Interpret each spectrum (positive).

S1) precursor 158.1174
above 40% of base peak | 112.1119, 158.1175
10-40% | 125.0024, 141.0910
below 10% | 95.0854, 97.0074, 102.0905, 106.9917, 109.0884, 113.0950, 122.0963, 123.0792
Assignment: C8H16NO2+; most likely C8H15NO2 as [M+H]+. No structure assigned. Retention time: 1.2 min.
Peak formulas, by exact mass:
- 158.1175 C8H16NO2+ (precursor)
- 141.0910 C8H13O2+
- 122.0963 C8H12N+
- 112.1119 C7H14N+
- 95.0854 C7H11+

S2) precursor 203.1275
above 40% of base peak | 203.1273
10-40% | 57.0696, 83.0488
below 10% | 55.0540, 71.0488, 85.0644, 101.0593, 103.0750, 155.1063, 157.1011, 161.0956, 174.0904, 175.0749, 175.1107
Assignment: Composition C10H19O4+; not identified further. Retention time: 5.5 min.
Peak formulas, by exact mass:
- 203.1273 C10H19O4+ (precursor)
- 155.1063 C9H15O2+
- 103.0750 C5H11O2+
- 101.0593 C5H9O2+
- 85.0644 C5H9O+
- 83.0488 C5H7O+
- 71.0488 C4H7O+
- 57.0696 C4H9+

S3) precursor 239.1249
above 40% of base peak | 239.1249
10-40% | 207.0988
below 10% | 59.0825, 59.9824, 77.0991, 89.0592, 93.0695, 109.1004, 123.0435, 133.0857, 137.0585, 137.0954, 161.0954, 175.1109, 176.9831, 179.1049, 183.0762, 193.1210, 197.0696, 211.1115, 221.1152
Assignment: C11H20NaO4+; most likely C11H20O4 as [M+Na]+. No structure assigned. Retention time: 5.8 min.
Peak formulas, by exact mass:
- 239.1249 C11H20NaO4+ (precursor)
- 221.1152 C11H18NaO3+
- 207.0988 C10H16NaO3+
- 179.1049 C9H16NaO2+
- 161.0954 C11H13O+
- 137.0954 C9H13O+
- 137.0585 C8H9O2+
- 133.0857 C6H13O3+
- 123.0435 C7H7O2+
- 109.1004 C8H13+
- 93.0695 C7H9+
- 89.0592 C4H9O2+

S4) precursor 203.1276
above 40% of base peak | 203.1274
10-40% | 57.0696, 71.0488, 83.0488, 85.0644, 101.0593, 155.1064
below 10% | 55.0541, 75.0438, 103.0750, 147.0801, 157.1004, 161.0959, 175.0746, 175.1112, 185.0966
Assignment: Composition C10H19O4+; not identified further. Retention time: 5.9 min.
Peak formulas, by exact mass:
- 203.1274 C10H19O4+ (precursor)
- 155.1064 C9H15O2+
- 103.0750 C5H11O2+
- 101.0593 C5H9O2+
- 85.0644 C5H9O+
- 83.0488 C5H7O+
- 71.0488 C4H7O+
- 57.0696 C4H9+

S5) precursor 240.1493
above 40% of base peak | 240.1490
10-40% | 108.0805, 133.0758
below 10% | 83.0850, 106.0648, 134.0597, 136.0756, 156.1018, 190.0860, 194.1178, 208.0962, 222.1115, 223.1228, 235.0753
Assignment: Best structure, with high confidence: Ditolylguanidine, Cc1ccccc1N=C(N)Nc1ccccc1C (C15H17N3, [M+H]+). Likely class: Benzene and substituted derivatives. Retention time: 5.9 min.
Peak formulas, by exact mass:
- 240.1490 C15H18N3+ (precursor)
- 223.1228 C15H15N2+
- 133.0758 C8H9N2+
- 108.0805 C7H10N+
- 106.0648 C7H8N+
Chance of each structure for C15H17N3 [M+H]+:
- Ditolylguanidine, Cc1ccccc1N=C(N)Nc1ccccc1C 0.94
- not listed 0.06

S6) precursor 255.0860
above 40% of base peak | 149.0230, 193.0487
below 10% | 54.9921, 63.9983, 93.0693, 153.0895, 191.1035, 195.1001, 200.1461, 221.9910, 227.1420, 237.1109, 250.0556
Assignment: C12H15O6+; most likely C12H14O6 as [M+H]+. No structure assigned. Retention time: 7.0 min.
Peak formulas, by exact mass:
- 193.0487 C10H9O4+
- 149.0230 C8H5O3+
Chance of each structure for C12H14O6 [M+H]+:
- Bis(2-Hydroxyethyl) terephthalate, O=C(OCCO)c1ccc(C(=O)OCCO)cc1 0.15
- bis(2-hydroxyethyl) benzene-1,2-dicarboxylate, O=C(OCCO)c1ccccc1C(=O)OCCO 0.13
- not listed 0.72

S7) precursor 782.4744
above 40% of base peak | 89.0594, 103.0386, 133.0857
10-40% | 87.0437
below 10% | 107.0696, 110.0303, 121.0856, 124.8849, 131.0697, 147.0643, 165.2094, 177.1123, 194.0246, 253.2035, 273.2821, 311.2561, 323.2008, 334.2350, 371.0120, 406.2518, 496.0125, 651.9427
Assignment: C34H72NO18+; most likely C34H68O18 as [M+NH4]+. No structure assigned. Retention time: 8.2 min.
Peak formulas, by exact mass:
- 147.0643 C6H11O4+
- 133.0857 C6H13O3+
- 131.0697 C6H11O3+
- 107.0696 C4H11O3+
- 103.0386 C4H7O3+
- 89.0594 C4H9O2+
- 87.0437 C4H7O2+

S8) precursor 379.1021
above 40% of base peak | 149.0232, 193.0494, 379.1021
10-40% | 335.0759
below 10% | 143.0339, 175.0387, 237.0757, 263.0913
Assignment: Best ion formula, uncertain: C18H19O9+. Retention time: 10.1 min.
Peak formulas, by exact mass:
- 379.1021 C18H19O9+ (precursor)
- 335.0759 C16H15O8+
- 237.0757 C12H13O5+
- 193.0494 C10H9O4+
- 149.0232 C8H5O3+

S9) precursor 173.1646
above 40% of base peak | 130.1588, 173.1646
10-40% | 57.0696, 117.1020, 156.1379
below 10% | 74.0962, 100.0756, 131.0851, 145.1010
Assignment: C9H21N2O+; most likely C9H20N2O as [M+H]+. No structure assigned. Likely class: Organic carbonic acids and derivatives. Retention time: 11.1 min.
Peak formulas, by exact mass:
- 173.1646 C9H21N2O+ (precursor)
- 156.1379 C9H18NO+
- 130.1588 C8H20N+
- 117.1020 C5H13N2O+
- 74.0962 C4H12N+
- 57.0696 C4H9+
Chance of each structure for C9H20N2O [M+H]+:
- 1,1-dibutylurea, CCCCN(CCCC)C(N)=O 0.26
- not listed 0.74

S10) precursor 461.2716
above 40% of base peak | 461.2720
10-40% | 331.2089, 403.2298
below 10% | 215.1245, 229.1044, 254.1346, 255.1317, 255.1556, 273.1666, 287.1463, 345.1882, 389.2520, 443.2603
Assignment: C21H42NaO9+; most likely C21H42O9 as [M+Na]+. No structure assigned. Retention time: 11.3 min.
Peak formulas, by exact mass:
- 461.2720 C21H42NaO9+ (precursor)
- 443.2603 C21H40NaO8+
- 403.2298 C18H36NaO8+
- 389.2520 C20H37O7+
- 345.1882 C15H30NaO7+
- 331.2089 C15H32NaO6+
- 287.1463 C12H24NaO6+
- 273.1666 C12H26NaO5+
- 255.1556 C12H24NaO4+
- 229.1044 C9H18NaO5+
- 215.1245 C9H20NaO4+
Chance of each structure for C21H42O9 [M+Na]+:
- CC(O)COC(C)COC(C)COC(C)COC(C)COC(C)COC(C)C(=O)O (in silico) 0.08
- CC(O)COC(C)COC(C)COC(C)COC(C)COC(C)COCCC(=O)O 0.06
- CC(=O)COC(C)COC(CO)COC(C)COC(C)COC(C)COC(C)CO (in silico) 0.05
- not listed 0.81

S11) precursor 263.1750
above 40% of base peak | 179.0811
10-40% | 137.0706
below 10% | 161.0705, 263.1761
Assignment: Best ion formula, uncertain: C15H23N2O2+. Retention time: 11.8 min.
Peak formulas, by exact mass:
- 263.1761 C15H23N2O2+ (precursor)
- 179.0811 C9H11N2O2+
- 137.0706 C7H9N2O+

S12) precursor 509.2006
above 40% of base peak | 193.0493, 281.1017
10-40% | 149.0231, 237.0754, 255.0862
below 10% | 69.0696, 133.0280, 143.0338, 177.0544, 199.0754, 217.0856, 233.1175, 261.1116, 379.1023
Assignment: Composition C25H33O11+; not identified further. Retention time: 12.4 min.
Peak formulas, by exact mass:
- 379.1023 C18H19O9+
- 281.1017 C14H17O6+
- 261.1116 C15H17O4+
- 255.0862 C12H15O6+
- 237.0754 C12H13O5+
- 193.0493 C10H9O4+
- 149.0231 C8H5O3+
- 69.0696 C5H9+

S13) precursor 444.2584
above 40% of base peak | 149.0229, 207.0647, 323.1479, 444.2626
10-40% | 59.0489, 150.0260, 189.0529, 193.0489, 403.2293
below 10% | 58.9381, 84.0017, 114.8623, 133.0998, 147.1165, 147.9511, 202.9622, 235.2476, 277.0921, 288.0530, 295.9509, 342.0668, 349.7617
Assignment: C22H38NO8+; most likely C22H34O8 as [M+NH4]+. No structure assigned. Likely class: Benzene and substituted derivatives. Retention time: 12.5 min.
Peak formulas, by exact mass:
- 444.2626 C22H38NO8+ (precursor)
- 277.0921 C11H17O8+
- 207.0647 C11H11O4+
- 193.0489 C10H9O4+
- 149.0229 C8H5O3+
- 147.1165 C11H15+
- 59.0489 C3H7O+

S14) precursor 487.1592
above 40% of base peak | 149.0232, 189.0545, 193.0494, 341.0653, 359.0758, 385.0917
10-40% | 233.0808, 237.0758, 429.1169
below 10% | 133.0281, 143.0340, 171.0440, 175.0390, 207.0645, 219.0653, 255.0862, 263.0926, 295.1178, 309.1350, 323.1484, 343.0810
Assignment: Best ion formula, uncertain: C25H27O10+. Retention time: 12.6 min.
Peak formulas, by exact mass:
- 429.1169 C22H21O9+
- 385.0917 C20H17O8+
- 359.0758 C18H15O8+
- 341.0653 C18H13O7+
- 323.1484 C17H23O6+
- 295.1178 C15H19O6+
- 237.0758 C12H13O5+
- 233.0808 C13H13O4+
- 207.0645 C11H11O4+
- 193.0494 C10H9O4+
- 189.0545 C11H9O3+
- 175.0390 C10H7O3+
- 171.0440 C11H7O2+
- 149.0232 C8H5O3+
- 133.0281 C8H5O2+

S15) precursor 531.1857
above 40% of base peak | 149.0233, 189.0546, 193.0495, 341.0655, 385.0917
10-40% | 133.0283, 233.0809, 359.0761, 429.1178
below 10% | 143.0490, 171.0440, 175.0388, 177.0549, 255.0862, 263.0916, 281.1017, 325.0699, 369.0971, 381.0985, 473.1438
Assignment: Best ion formula, uncertain: C27H31O11+. Retention time: 14.2 min.
Peak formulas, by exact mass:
- 473.1438 C24H25O10+
- 429.1178 C22H21O9+
- 385.0917 C20H17O8+
- 359.0761 C18H15O8+
- 341.0655 C18H13O7+
- 281.1017 C14H17O6+
- 255.0862 C12H15O6+
- 233.0809 C13H13O4+
- 193.0495 C10H9O4+
- 189.0546 C11H9O3+
- 175.0388 C10H7O3+
- 171.0440 C11H7O2+
- 149.0233 C8H5O3+
- 143.0490 C10H7O+
- 133.0283 C8H5O2+

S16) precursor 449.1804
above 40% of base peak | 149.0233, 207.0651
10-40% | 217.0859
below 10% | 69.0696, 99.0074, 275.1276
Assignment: Best ion formula, uncertain: C23H29O9+. Another ion of the same compound would help confirm this. Retention time: 14.4 min.
Peak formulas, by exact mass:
- 275.1276 C16H19O4+
- 217.0859 C13H13O3+
- 207.0651 C11H11O4+
- 149.0233 C8H5O3+

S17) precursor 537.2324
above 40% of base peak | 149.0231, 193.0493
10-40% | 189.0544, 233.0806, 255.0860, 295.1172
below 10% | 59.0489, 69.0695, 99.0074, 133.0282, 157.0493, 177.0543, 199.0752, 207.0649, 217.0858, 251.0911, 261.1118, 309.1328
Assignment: Best ion formula, uncertain: C27H37O11+. Retention time: 14.4 min.
Peak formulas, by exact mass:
- 309.1328 C16H21O6+
- 295.1172 C15H19O6+
- 261.1118 C15H17O4+
- 255.0860 C12H15O6+
- 251.0911 C13H15O5+
- 233.0806 C13H13O4+
- 217.0858 C13H13O3+
- 207.0649 C11H11O4+
- 193.0493 C10H9O4+
- 189.0544 C11H9O3+
- 149.0231 C8H5O3+
- 69.0695 C5H9+
- 59.0489 C3H7O+

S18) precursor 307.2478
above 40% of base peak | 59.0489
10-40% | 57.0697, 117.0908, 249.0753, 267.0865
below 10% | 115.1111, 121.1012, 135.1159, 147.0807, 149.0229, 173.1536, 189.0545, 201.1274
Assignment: C16H35O5+; most likely C16H34O5 as [M+H]+. No structure assigned. Likely class: Organooxygen compounds. Retention time: 14.8 min.
Peak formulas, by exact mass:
- 173.1536 C10H21O2+
- 117.0908 C6H13O2+
- 115.1111 C7H15O+
- 59.0489 C3H7O+
- 57.0697 C4H9+
Chance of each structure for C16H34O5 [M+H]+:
- CCCCOCC(C)OCC(C)OCC(C)OCC(C)O 0.30
- 3-[3-[3-(3-butoxypropoxy)propoxy]propoxy]propan-1-ol, CCCCOCCCOCCCOCCCOCCCO 0.24
- 2-[2-[2-(2-butoxypropoxy)propoxy]propoxy]propan-1-ol, CCCCOC(C)COC(C)COC(C)COC(C)CO 0.05
- not listed 0.41

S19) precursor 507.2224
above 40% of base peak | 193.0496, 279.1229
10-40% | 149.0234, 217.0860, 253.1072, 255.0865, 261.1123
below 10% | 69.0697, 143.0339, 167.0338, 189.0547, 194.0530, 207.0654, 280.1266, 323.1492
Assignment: Best ion formula, uncertain: C26H35O10+. Retention time: 15.1 min.
Peak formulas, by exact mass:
- 279.1229 C15H19O5+
- 261.1123 C15H17O4+
- 255.0865 C12H15O6+
- 253.1072 C13H17O5+
- 217.0860 C13H13O3+
- 207.0654 C11H11O4+
- 193.0496 C10H9O4+
- 149.0234 C8H5O3+
- 143.0339 C6H7O4+
- 69.0697 C5H9+

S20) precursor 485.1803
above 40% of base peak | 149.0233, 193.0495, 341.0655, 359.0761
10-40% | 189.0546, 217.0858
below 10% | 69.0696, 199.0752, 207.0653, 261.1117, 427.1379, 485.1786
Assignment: Best ion formula, uncertain: C26H29O9+. Retention time: 15.8 min.
Peak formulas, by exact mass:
- 485.1786 C26H29O9+ (precursor)
- 427.1379 C23H23O8+
- 359.0761 C18H15O8+
- 341.0655 C18H13O7+
- 261.1117 C15H17O4+
- 217.0858 C13H13O3+
- 207.0653 C11H11O4+
- 199.0752 C13H11O2+
- 193.0495 C10H9O4+
- 189.0546 C11H9O3+
- 149.0233 C8H5O3+
- 69.0696 C5H9+

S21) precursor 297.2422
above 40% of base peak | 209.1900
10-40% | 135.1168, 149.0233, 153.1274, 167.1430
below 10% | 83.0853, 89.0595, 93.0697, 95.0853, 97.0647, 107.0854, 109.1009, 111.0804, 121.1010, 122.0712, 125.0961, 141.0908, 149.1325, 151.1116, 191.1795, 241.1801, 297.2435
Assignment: C18H33O3+; most likely C18H32O3 as [M+H]+. No structure assigned. Retention time: 16.3 min.
Peak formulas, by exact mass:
- 297.2435 C18H33O3+ (precursor)
- 209.1900 C14H25O+
- 191.1795 C14H23+
- 167.1430 C11H19O+
- 153.1274 C10H17O+
- 149.1325 C11H17+
- 135.1168 C10H15+
- 125.0961 C8H13O+
- 121.1010 C9H13+
- 111.0804 C7H11O+
- 109.1009 C8H13+
- 107.0854 C8H11+
- 97.0647 C6H9O+
- 95.0853 C7H11+
- 83.0853 C6H11+

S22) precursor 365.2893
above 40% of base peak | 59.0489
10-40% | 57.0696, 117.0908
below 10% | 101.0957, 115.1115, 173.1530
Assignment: C19H41O6+; most likely C19H40O6 as [M+H]+. No structure assigned. Likely class: Organooxygen compounds. Retention time: 16.4 min.
Peak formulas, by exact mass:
- 173.1530 C10H21O2+
- 117.0908 C6H13O2+
- 115.1115 C7H15O+
- 59.0489 C3H7O+
- 57.0696 C4H9+
Chance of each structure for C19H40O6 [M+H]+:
- 5,8,11,14-tetramethyl-4,7,10,13,16-pentaoxaicosan-2-ol, CCCCOCC(C)OCC(C)OCC(C)OCC(C)OCC(C)O 0.08
- CCCCOC(C)COC(C)COC(C)COC(C)COC(C)CO 0.06
- not listed 0.86

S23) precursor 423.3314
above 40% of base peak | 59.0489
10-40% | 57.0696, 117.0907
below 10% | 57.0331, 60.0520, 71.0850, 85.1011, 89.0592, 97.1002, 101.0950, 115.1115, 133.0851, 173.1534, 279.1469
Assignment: Level 3: related to the [M+H]+ ion of PPG (7), CC(O)COC(C)COC(C)COC(C)COC(C)COC(C)COC(C)CO, with +CH2 -O (-1.9793 Da). That gives C22H46O7 ([M+H]+). The formula is firmer than the structure. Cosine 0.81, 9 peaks. Retention time: 17.8 min.
Peak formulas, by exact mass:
- 173.1534 C10H21O2+
- 117.0907 C6H13O2+
- 115.1115 C7H15O+
- 97.1002 C7H13+
- 89.0592 C4H9O2+
- 59.0489 C3H7O+
- 57.0696 C4H9+
- 57.0331 C3H5O+

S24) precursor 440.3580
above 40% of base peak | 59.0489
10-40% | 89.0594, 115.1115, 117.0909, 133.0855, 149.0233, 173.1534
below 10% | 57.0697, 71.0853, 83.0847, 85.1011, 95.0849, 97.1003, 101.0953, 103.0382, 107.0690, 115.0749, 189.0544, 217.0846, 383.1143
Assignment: C22H50NO7+; most likely C22H46O7 as [M+NH4]+. No structure assigned. Likely class: Organooxygen compounds. Retention time: 17.8 min.
Peak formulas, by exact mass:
- 173.1534 C10H21O2+
- 133.0855 C6H13O3+
- 117.0909 C6H13O2+
- 115.1115 C7H15O+
- 89.0594 C4H9O2+
- 85.1011 C6H13+
- 71.0853 C5H11+
- 59.0489 C3H7O+
- 57.0697 C4H9+
Chance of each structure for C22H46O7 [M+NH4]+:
- CCCCOCC(C)OCC(C)OCC(C)OCC(C)OCC(C)OCC(C)O 0.44
- CCCCOC(C)COC(C)COC(C)COC(C)COC(C)COC(C)CO 0.14
- CC(C)COC(C)COC(C)COC(C)COC(C)COC(C)COC(C)CO 0.05
- not listed 0.37

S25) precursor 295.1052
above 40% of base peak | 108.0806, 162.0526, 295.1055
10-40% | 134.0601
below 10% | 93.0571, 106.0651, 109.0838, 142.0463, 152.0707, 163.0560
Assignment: C15H14F3N2O+; most likely C15H13F3N2O as [M+H]+. No structure assigned. Likely class: Benzene and substituted derivatives. Retention time: 17.8 min.
Peak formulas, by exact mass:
- 295.1055 C15H14F3N2O+ (precursor)
- 162.0526 C7H7F3N+
- 134.0601 C8H8NO+
- 108.0806 C7H10N+
- 106.0651 C7H8N+
Chance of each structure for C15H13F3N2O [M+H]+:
- 1-(4-methylphenyl)-3-[3-(trifluoromethyl)phenyl]urea, Cc1ccc(NC(=O)Nc2cccc(C(F)(F)F)c2)cc1 0.48
- 1-(2-methylphenyl)-3-[3-(trifluoromethyl)phenyl]urea, Cc1ccccc1NC(=O)Nc1cccc(C(F)(F)F)c1 0.09
- not listed 0.43

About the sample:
Source given for the study: environmental samples
Instrument: Q Exactive
Study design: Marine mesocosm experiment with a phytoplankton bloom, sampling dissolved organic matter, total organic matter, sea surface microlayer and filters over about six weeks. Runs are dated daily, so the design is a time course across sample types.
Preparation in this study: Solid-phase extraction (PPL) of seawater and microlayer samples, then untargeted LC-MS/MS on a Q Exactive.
Setting: seaspray mesocosm
Material: filter
Extract: solid-phase extraction (PPL)
Project: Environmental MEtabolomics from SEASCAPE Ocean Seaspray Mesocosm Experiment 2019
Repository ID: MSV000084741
